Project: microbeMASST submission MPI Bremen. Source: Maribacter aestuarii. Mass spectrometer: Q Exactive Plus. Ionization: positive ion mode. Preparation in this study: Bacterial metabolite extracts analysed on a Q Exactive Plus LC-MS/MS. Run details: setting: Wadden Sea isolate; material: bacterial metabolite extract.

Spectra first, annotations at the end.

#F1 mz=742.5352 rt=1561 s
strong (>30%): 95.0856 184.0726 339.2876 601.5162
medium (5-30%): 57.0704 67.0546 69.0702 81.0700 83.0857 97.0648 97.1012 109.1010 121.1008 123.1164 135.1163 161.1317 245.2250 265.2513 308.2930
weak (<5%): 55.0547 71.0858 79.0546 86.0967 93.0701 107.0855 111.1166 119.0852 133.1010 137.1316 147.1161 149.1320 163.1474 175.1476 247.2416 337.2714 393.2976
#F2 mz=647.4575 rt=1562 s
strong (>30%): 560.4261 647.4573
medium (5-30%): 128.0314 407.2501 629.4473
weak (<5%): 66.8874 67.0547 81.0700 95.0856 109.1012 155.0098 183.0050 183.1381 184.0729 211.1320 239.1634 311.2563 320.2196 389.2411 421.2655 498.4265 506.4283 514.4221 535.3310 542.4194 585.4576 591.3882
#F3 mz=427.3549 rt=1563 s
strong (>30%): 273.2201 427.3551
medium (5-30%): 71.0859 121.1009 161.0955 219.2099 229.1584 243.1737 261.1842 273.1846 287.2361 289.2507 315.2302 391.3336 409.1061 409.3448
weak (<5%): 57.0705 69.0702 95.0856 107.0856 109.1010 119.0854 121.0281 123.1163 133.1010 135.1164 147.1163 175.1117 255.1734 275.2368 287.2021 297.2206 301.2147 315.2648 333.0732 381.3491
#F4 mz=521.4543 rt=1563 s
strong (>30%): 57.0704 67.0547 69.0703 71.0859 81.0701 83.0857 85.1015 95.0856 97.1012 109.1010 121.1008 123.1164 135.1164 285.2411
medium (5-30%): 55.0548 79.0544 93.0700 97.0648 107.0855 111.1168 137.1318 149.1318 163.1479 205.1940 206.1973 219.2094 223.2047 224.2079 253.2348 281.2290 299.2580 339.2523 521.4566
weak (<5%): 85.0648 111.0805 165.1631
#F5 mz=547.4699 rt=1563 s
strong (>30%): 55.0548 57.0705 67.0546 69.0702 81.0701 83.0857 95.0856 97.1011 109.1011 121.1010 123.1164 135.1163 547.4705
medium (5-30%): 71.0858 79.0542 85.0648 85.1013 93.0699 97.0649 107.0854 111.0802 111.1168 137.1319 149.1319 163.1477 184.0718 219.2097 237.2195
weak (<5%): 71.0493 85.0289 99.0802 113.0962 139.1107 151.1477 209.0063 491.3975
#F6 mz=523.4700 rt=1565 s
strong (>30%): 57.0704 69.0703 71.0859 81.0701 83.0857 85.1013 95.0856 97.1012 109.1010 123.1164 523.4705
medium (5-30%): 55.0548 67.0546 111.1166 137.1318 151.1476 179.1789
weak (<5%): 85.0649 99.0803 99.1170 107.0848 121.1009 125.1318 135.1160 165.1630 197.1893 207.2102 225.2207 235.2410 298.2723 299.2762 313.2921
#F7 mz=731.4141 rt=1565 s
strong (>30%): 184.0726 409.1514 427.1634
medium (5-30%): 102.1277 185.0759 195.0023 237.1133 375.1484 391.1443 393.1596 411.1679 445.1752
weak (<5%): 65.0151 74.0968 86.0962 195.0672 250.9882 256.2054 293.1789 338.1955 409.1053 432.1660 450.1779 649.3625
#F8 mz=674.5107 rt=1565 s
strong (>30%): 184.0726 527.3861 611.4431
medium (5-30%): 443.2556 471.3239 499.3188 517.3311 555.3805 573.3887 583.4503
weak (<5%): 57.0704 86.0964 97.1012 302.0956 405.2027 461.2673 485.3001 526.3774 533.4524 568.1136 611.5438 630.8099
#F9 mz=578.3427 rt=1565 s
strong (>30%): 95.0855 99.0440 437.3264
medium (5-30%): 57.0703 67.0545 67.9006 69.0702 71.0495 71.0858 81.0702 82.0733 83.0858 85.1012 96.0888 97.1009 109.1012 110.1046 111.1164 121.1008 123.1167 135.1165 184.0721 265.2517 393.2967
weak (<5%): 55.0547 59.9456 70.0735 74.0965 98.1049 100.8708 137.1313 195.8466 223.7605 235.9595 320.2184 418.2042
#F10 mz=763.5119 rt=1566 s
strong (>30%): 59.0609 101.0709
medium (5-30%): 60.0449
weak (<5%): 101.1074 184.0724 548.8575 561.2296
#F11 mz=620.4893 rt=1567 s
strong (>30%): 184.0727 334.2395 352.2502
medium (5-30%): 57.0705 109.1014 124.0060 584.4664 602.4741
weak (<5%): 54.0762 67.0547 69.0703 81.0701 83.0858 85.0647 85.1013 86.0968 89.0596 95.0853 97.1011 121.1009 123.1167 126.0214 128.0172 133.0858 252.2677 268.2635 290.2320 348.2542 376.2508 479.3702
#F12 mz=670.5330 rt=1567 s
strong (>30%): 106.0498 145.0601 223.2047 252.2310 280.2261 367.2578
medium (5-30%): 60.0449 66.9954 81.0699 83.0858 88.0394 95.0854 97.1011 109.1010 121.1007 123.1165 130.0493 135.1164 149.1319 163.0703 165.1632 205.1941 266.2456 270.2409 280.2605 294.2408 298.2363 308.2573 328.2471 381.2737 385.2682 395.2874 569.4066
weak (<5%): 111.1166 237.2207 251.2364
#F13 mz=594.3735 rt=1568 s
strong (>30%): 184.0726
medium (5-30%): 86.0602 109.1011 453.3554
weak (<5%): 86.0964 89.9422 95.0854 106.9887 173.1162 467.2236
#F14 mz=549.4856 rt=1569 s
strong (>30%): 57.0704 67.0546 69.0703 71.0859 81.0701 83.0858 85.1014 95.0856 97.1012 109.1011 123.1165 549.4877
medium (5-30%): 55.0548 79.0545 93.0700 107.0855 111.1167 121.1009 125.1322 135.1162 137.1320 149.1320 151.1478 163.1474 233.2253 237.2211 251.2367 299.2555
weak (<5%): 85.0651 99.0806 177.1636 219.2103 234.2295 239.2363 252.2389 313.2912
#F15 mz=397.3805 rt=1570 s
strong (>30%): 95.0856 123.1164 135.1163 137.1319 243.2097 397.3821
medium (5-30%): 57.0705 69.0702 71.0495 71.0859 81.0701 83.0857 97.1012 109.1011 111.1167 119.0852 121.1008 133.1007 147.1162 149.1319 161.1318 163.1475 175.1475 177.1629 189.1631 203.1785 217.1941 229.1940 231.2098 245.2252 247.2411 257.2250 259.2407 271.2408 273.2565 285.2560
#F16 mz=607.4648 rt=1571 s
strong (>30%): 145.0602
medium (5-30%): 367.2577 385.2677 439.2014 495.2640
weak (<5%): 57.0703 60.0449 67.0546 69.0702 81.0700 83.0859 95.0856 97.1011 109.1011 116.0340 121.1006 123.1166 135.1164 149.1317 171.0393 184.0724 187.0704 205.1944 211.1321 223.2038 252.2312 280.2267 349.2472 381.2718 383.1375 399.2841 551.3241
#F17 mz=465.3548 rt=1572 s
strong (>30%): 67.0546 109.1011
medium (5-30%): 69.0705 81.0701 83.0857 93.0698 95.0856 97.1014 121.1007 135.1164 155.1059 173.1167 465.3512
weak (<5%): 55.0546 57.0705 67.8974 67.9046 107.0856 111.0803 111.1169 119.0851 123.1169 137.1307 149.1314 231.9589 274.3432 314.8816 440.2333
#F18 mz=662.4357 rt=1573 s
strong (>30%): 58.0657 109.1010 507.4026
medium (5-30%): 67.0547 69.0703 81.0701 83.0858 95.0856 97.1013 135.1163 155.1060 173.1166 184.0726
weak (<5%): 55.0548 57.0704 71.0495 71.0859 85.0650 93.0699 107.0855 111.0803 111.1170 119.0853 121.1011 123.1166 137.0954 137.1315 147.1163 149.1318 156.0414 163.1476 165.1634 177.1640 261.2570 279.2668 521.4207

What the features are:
F1 (742.5352): Composition C41H77NO8P+; not identified further. Class: Glycerophospholipids.
Peak formulas, by exact mass: m/z 57.0704 C4H9+ | m/z 67.0546 C5H7+ | m/z 69.0702 C5H9+ | m/z 81.0700 C6H9+ | m/z 83.0857 C6H11+ | m/z 93.0701 C7H9+ | m/z 95.0856 C7H11+ | m/z 97.0648 C6H9O+ | m/z 97.1012 C7H13+ | m/z 107.0855 C8H11+ | m/z 109.1010 C8H13+ | m/z 111.1166 C8H15+ | m/z 121.1008 C9H13+ | m/z 133.1010 C10H13+ | m/z 135.1163 C10H15+ | m/z 161.1317 C12H17+ | m/z 184.0726 C5H15NO4P+
F2 (647.4575): Ion C35H64N2NaO7+, likely [M+Na]+ of C35H64N2O7; structure open. Class: Carboxylic acids and derivatives.
Structure candidates for C35H64N2O7 [M+Na]+, most likely first: CCCCC=CCCCCCCCC(=O)OC(CCCCCCCC)CCCCCCC(=O)NCC(=O)NC(CO)C(=O)O: 0.17 | CC(C)CCCCCCCC=CCCC(=O)OC(CCCCCCCCCC(C)C)CC(=O)NCC(=O)NC(CO)C(=O)O (in silico): 0.09 | CCCCCC=CCCCCCCCC(=O)OC(CCCCCCC)CCCCCCC(=O)NCC(=O)NC(CO)C(=O)O: 0.05 | something else: 0.69
Peak formulas, by exact mass: m/z 81.0700 C6H9+ | m/z 95.0856 C7H11+ | m/z 109.1012 C8H13+ | m/z 128.0314 C3H7NNaO3+ | m/z 184.0729 C10H11NNaO+ | m/z 211.1320 C12H19O3+ | m/z 239.1634 C14H23O3+ | m/z 320.2196 C17H31NNaO3+ | m/z 389.2411 C20H34N2NaO4+ | m/z 407.2501 C20H36N2NaO5+ | m/z 514.4221 C31H57NNaO3+ | m/z 542.4194 C34H56NO4+ | m/z 560.4261 C32H59NNaO5+ (C3H5NO2 lost) | m/z 629.4473 C35H62N2NaO6+ (H2O lost) | m/z 647.4573 C35H64N2NaO7+ precursor
F3 (427.3549): Composition C29H47O2+; not identified further.
Peak formulas, by exact mass: m/z 57.0705 C4H9+ | m/z 69.0702 C5H9+ | m/z 71.0859 C5H11+ | m/z 95.0856 C7H11+ | m/z 109.1010 C8H13+ | m/z 121.1009 C9H13+ | m/z 135.1164 C10H15+ | m/z 161.0955 C11H13O+ | m/z 219.2099 C16H27+ | m/z 229.1584 C16H21O+ | m/z 243.1737 C17H23O+ | m/z 261.1842 C17H25O2+ | m/z 273.1846 C18H25O2+ | m/z 273.2201 C19H29O+ | m/z 287.2361 C20H31O+ | m/z 409.3448 C29H45O+ (H2O lost) | m/z 427.3551 C29H47O2+ precursor
F4 (521.4543): Ion C33H61O4+, likely [M+H-H2O]+ of C33H62O5; structure open.
Peak formulas, by exact mass: m/z 55.0548 C4H7+ | m/z 57.0704 C4H9+ | m/z 67.0547 C5H7+ | m/z 69.0703 C5H9+ | m/z 71.0859 C5H11+ | m/z 79.0544 C6H7+ | m/z 81.0701 C6H9+ | m/z 83.0857 C6H11+ | m/z 85.1015 C6H13+ | m/z 93.0700 C7H9+ | m/z 95.0856 C7H11+ | m/z 97.0648 C6H9O+ | m/z 97.1012 C7H13+ | m/z 107.0855 C8H11+ | m/z 109.1010 C8H13+ | m/z 111.1168 C8H15+ | m/z 121.1008 C9H13+ | m/z 135.1164 C10H15+ | m/z 137.1318 C10H17+ | m/z 149.1318 C11H17+ | m/z 163.1479 C12H19+ | m/z 205.1940 C15H25+ | m/z 223.2047 C15H27O+ | m/z 299.2580 C18H35O3+ | m/z 339.2523 C20H35O4+ | m/z 521.4566 C33H61O4+ precursor
F5 (547.4699): Ion C35H63O4+, likely [M+H-H2O]+ of C35H64O5; structure open.
Peak formulas, by exact mass: m/z 55.0548 C4H7+ | m/z 57.0705 C4H9+ | m/z 67.0546 C5H7+ | m/z 69.0702 C5H9+ | m/z 71.0858 C5H11+ | m/z 79.0542 C6H7+ | m/z 81.0701 C6H9+ | m/z 83.0857 C6H11+ | m/z 85.0648 C5H9O+ | m/z 85.1013 C6H13+ | m/z 93.0699 C7H9+ | m/z 95.0856 C7H11+ | m/z 97.0649 C6H9O+ | m/z 97.1011 C7H13+ | m/z 107.0854 C8H11+ | m/z 109.1011 C8H13+ | m/z 111.0802 C7H11O+ | m/z 111.1168 C8H15+ | m/z 113.0962 C7H13O+ | m/z 121.1010 C9H13+ | m/z 135.1163 C10H15+ | m/z 137.1319 C10H17+ | m/z 139.1107 C9H15O+ | m/z 149.1319 C11H17+ | m/z 163.1477 C12H19+ | m/z 219.2097 C16H27+ | m/z 547.4705 C35H63O4+ precursor
F6 (523.4700): Ion C33H63O4+, likely [M+H-H2O]+ of C33H64O5; structure open. Class: Glycerolipids.
Peak formulas, by exact mass: m/z 55.0548 C4H7+ | m/z 57.0704 C4H9+ | m/z 67.0546 C5H7+ | m/z 69.0703 C5H9+ | m/z 71.0859 C5H11+ | m/z 81.0701 C6H9+ | m/z 83.0857 C6H11+ | m/z 85.1013 C6H13+ | m/z 95.0856 C7H11+ | m/z 97.1012 C7H13+ | m/z 109.1010 C8H13+ | m/z 111.1166 C8H15+ | m/z 125.1318 C9H17+ | m/z 137.1318 C10H17+ | m/z 151.1476 C11H19+ | m/z 179.1789 C13H23+ | m/z 523.4705 C33H63O4+ precursor
F7 (731.4141): Unknown.
F8 (674.5107): Level 4: C37H73NO7P+.
Peak formulas, by exact mass: m/z 57.0704 C4H9+ | m/z 86.0964 C5H12N+ | m/z 184.0726 C5H15NO4P+ | m/z 461.2673 C23H42O7P+ | m/z 471.3239 C26H48O5P+ | m/z 527.3861 C30H56O5P+ | m/z 611.4431 C35H64O6P+ (C2H9NO lost)
F9 (578.3427): Composition C28H53NO9P+; not identified further. Confidence 0.98.
Peak formulas, by exact mass: m/z 55.0547 C4H7+ | m/z 57.0703 C4H9+ | m/z 67.0545 C5H7+ | m/z 69.0702 C5H9+ | m/z 71.0495 C4H7O+ | m/z 71.0858 C5H11+ | m/z 81.0702 C6H9+ | m/z 83.0858 C6H11+ | m/z 85.1012 C6H13+ | m/z 95.0855 C7H11+ | m/z 97.1009 C7H13+ | m/z 99.0440 C5H7O2+ | m/z 109.1012 C8H13+ | m/z 111.1164 C8H15+ | m/z 121.1008 C9H13+ | m/z 135.1165 C10H15+ | m/z 184.0721 C9H12O4+• | m/z 265.2517 C18H33O+ | m/z 437.3264 C26H45O5+
F10 (763.5119): Not annotated.
F11 (620.4893): Unknown.
F12 (670.5330): Ion C37H72N3O7+, likely [M+NH4]+ of C37H68N2O7; structure open. Confidence 0.96.
Peak formulas, by exact mass: m/z 60.0449 C2H6NO+ | m/z 81.0699 C6H9+ | m/z 83.0858 C6H11+ | m/z 88.0394 C3H6NO2+ | m/z 95.0854 C7H11+ | m/z 97.1011 C7H13+ | m/z 106.0498 C3H8NO3+ | m/z 109.1010 C8H13+ | m/z 121.1007 C9H13+ | m/z 130.0493 C5H8NO3+ | m/z 135.1164 C10H15+ | m/z 145.0601 C5H9N2O3+ | m/z 149.1319 C11H17+ | m/z 163.0703 C5H11N2O4+ | m/z 165.1632 C12H21+ | m/z 205.1941 C15H25+ | m/z 223.2047 C15H27O+ | m/z 251.2364 C17H31O+ | m/z 252.2310 C16H30NO+ | m/z 280.2261 C17H30NO2+ | m/z 308.2573 C19H34NO2+ | m/z 328.2471 C18H34NO4+ | m/z 367.2578 C20H35N2O4+ | m/z 381.2737 C21H37N2O4+ | m/z 385.2682 C20H37N2O5+
F13 (594.3735): Composition C29H57NO9P+; not identified further. Confidence 1.00.
Peak formulas, by exact mass: m/z 86.0602 C4H8NO+ | m/z 109.1011 C8H13+ | m/z 184.0726 C5H15NO4P+ | m/z 453.3554 C27H49O5+
F14 (549.4856): Composition C35H65O4+; not identified further.
Peak formulas, by exact mass: m/z 55.0548 C4H7+ | m/z 57.0704 C4H9+ | m/z 67.0546 C5H7+ | m/z 69.0703 C5H9+ | m/z 71.0859 C5H11+ | m/z 79.0545 C6H7+ | m/z 81.0701 C6H9+ | m/z 83.0858 C6H11+ | m/z 85.0651 C5H9O+ | m/z 85.1014 C6H13+ | m/z 93.0700 C7H9+ | m/z 95.0856 C7H11+ | m/z 97.1012 C7H13+ | m/z 107.0855 C8H11+ | m/z 109.1011 C8H13+ | m/z 111.1167 C8H15+ | m/z 121.1009 C9H13+ | m/z 125.1322 C9H17+ | m/z 135.1162 C10H15+ | m/z 137.1320 C10H17+ | m/z 149.1320 C11H17+ | m/z 151.1478 C11H19+ | m/z 163.1474 C12H19+ | m/z 233.2253 C17H29+ | m/z 237.2211 C16H29O+ | m/z 239.2363 C16H31O+ | m/z 251.2367 C17H31O+ | m/z 549.4877 C35H65O4+ precursor
F15 (397.3805): Composition C29H49+; not identified further. Confidence 0.99.
Peak formulas, by exact mass: m/z 57.0705 C4H9+ | m/z 69.0702 C5H9+ | m/z 71.0859 C5H11+ | m/z 81.0701 C6H9+ | m/z 83.0857 C6H11+ | m/z 95.0856 C7H11+ | m/z 97.1012 C7H13+ | m/z 109.1011 C8H13+ | m/z 111.1167 C8H15+ | m/z 119.0852 C9H11+ | m/z 121.1008 C9H13+ | m/z 133.1007 C10H13+ | m/z 135.1163 C10H15+ | m/z 137.1319 C10H17+ | m/z 147.1162 C11H15+ | m/z 149.1319 C11H17+ | m/z 161.1318 C12H17+ | m/z 163.1475 C12H19+ | m/z 175.1475 C13H19+ | m/z 177.1629 C13H21+ | m/z 189.1631 C14H21+ | m/z 203.1785 C15H23+ | m/z 217.1941 C16H25+ | m/z 229.1940 C17H25+ | m/z 231.2098 C17H27+ | m/z 243.2097 C18H27+ | m/z 245.2252 C18H29+ | m/z 247.2411 C18H31+ | m/z 271.2408 C20H31+ | m/z 273.2565 C20H33+ | m/z 397.3821 C29H49+ precursor
F16 (607.4648): Composition C35H63N2O6+; not identified further. Another ion of the same compound would help confirm this. Confidence 0.96.
Peak formulas, by exact mass: m/z 116.0340 C4H6NO3+ | m/z 145.0602 C5H9N2O3+ | m/z 367.2577 C20H35N2O4+
F17 (465.3548): Best ion formula, uncertain: C28H49O5+. May be an in-source fragment.
Peak formulas, by exact mass: m/z 55.0546 C4H7+ | m/z 57.0705 C4H9+ | m/z 67.0546 C5H7+ | m/z 69.0705 C5H9+ | m/z 81.0701 C6H9+ | m/z 83.0857 C6H11+ | m/z 93.0698 C7H9+ | m/z 95.0856 C7H11+ | m/z 97.1014 C7H13+ | m/z 107.0856 C8H11+ | m/z 109.1011 C8H13+ | m/z 111.0803 C7H11O+ | m/z 111.1169 C8H15+ | m/z 119.0851 C9H11+ | m/z 121.1007 C9H13+ | m/z 135.1164 C10H15+ | m/z 149.1314 C11H17+ | m/z 155.1059 C9H15O2+ | m/z 173.1167 C9H17O3+
F18 (662.4357): Composition C36H65KNO7+; not identified further. Another ion of the same compound would help confirm this.
Peak formulas, by exact mass: m/z 58.0657 C3H8N+ | m/z 67.0547 C5H7+ | m/z 69.0703 C5H9+ | m/z 81.0701 C6H9+ | m/z 83.0858 C6H11+ | m/z 95.0856 C7H11+ | m/z 97.1013 C7H13+ | m/z 109.1010 C8H13+ | m/z 121.1011 C9H13+ | m/z 135.1163 C10H15+ | m/z 155.1060 C9H15O2+ | m/z 173.1166 C9H17O3+ | m/z 184.0726 C7H15KNO2+ | m/z 507.4026 C31H55O5+
